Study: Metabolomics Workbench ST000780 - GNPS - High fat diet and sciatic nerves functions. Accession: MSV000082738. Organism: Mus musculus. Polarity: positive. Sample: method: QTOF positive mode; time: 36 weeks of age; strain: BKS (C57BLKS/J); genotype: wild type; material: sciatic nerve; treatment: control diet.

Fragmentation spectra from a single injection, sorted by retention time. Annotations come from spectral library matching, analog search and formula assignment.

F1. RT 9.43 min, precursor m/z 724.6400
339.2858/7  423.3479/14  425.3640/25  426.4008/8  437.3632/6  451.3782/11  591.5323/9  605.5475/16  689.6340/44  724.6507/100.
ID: The ion is C44H86NO6+. Confidence 0.91.
Fragment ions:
423.3479 C26H47O4+
425.3640 C26H49O4+
437.3632 C27H49O4+
451.3782 C28H51O4+
591.5323 C38H71O4+
605.5475 C39H73O4+
689.6340 C44H83NO4+•
724.6507 precursor

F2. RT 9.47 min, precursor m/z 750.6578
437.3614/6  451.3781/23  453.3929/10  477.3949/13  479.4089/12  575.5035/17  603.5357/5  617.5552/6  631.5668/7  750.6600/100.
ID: The ion is C46H88NO6+. Confidence 1.00.
Fragment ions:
437.3614 C27H49O4+
451.3781 C28H51O4+
453.3929 C28H53O4+
477.3949 C30H53O4+
479.4089 C30H55O4+
575.5035 C37H67O4+
603.5357 C39H71O4+
631.5668 C41H75O4+
750.6600 precursor

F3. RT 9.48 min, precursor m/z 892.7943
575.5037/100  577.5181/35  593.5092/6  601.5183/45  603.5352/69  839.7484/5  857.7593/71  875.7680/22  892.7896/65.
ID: [M+NH4]+ of TG 52:2;O, C55H102O7; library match, given at the level the spectrum supports.
Fragment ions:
575.5037 C37H67O4+
603.5352 C39H71O4+
892.7896 precursor

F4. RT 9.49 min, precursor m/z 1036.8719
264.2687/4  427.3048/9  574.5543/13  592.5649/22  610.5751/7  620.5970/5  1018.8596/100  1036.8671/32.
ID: C62H118NO10+; most likely C62H117NO10 as [M+H]+. No structure assigned. Confidence 0.97.
Fragment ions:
264.2687 C18H34N+
427.3048 C24H43O6+
574.5543 C38H72NO2+
592.5649 C38H74NO3+
610.5751 C38H76NO4+
620.5970 C40H78NO3+
1018.8596 C62H116NO9+
1036.8671 precursor
Ranked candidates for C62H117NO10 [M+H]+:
CCCCCCC=CCCCCCCCCCC(=O)OC1C(OCC(NC(=O)C(O)CCCCCCCCCCCCCCCCCC)C(O)C=CCCCCCCCCCCCCC)OC(CO)C(O)C1O, p=0.30
CCCCCCC=CCCCCCCCCCC(=O)OC1C(OCC(NC(=O)C(O)CCCCCCCCCCCCCCCCCCCC)C(O)C=CCCCCCCCCCCC)OC(CO)C(O)C1O, p=0.05
none of these, p=0.65

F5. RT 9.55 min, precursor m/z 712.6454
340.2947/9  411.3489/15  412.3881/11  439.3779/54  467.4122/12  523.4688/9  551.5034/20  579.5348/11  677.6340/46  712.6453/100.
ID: The ion is C43H86NO6+. Confidence 1.00.
Fragment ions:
411.3489 C25H47O4+
439.3779 C27H51O4+
467.4122 C29H55O4+
551.5034 C35H67O4+
579.5348 C37H71O4+
712.6453 precursor

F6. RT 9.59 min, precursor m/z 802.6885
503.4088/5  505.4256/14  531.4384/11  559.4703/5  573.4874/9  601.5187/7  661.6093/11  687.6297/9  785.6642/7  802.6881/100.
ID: [M+NH4]+ of TG 47:4, C50H88O6 (rule-based lipid annotation). Sum composition; the individual chains are not resolved.
Fragment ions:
503.4088 C32H55O4+
505.4256 C32H57O4+
531.4384 C34H59O4+
559.4703 C36H63O4+
573.4874 C37H65O4+
601.5187 C39H69O4+
687.6297 C45H83O4+
785.6642 C50H89O6+
802.6881 precursor

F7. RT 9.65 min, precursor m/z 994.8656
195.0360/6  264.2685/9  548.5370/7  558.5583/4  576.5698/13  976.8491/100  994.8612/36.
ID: C60H116NO9+; most likely C60H115NO9 as [M+H]+. No structure assigned. Confidence 0.91.
Fragment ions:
264.2685 C18H34N+
558.5583 C38H72NO+
576.5698 C38H74NO2+
976.8491 C60H114NO8+
994.8612 precursor
Ranked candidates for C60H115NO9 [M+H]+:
CCCCCCCCCCCCCC=CC(O)C(COC1OC(CO)C(O)C(O)C1OC(=O)CCCCCCCCCCCCCCC)NC(=O)CCCCCCCCCCCCCCCCCCC (in silico), p=0.17
CCCCCCCCCCCCCC=CC(O)C(COC1OC(COC(=O)CCCCCCCCCCCCCCC)C(O)C(O)C1O)NC(=O)CCCCCCCCCCCCCCCCCCC (in silico), p=0.04
none of these, p=0.79

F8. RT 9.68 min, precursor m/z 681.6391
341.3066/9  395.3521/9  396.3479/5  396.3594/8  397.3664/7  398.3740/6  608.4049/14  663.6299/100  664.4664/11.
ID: The ion is C43H85O5+. Another ion of the same compound would help confirm this. Confidence 0.93.
Fragment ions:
341.3066 C21H41O3+
395.3521 C25H47O3+
397.3664 C25H49O3+
663.6299 C43H83O4+

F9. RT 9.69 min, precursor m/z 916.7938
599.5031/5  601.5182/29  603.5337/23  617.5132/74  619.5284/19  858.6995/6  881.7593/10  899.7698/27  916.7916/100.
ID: C57H106NO7+; most likely C57H102O7 as [M+NH4]+. No structure assigned. Class: Glycerolipids. Confidence 0.98.
Fragment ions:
599.5031 C39H67O4+
601.5182 C39H69O4+
603.5337 C39H71O4+
617.5132 C39H69O5+
619.5284 C39H71O5+
881.7593 C57H101O6+
899.7698 C57H103O7+
916.7916 precursor

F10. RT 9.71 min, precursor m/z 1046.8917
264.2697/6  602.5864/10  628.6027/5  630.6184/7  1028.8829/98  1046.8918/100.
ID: The ion is C64H120NO9+. Another ion of the same compound would help confirm this. Confidence 0.93.
Fragment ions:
264.2697 C18H34N+
602.5864 C40H76NO2+
628.6027 C42H78NO2+
630.6184 C42H80NO2+
1028.8829 C64H118NO8+
1046.8918 precursor

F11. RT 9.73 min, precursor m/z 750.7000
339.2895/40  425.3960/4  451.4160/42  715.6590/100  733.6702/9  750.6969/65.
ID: Lipid: DG 18:1_26:1 (C47H88O5, [M+NH4]+).
Fragment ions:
339.2895 C21H39O3+
451.4160 C29H55O3+
715.6590 C47H87O4+
733.6702 C47H89O5+
750.6969 precursor

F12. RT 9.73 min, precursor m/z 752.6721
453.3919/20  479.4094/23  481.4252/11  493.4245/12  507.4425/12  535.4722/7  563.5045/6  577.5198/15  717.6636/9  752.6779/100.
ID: The ion is C46H90NO6+. Confidence 1.00.
Fragment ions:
453.3919 C28H53O4+
479.4094 C30H55O4+
481.4252 C30H57O4+
493.4245 C31H57O4+
507.4425 C32H59O4+
535.4722 C34H63O4+
563.5045 C36H67O4+
577.5198 C37H69O4+
717.6636 C46H87NO4+•
752.6779 precursor
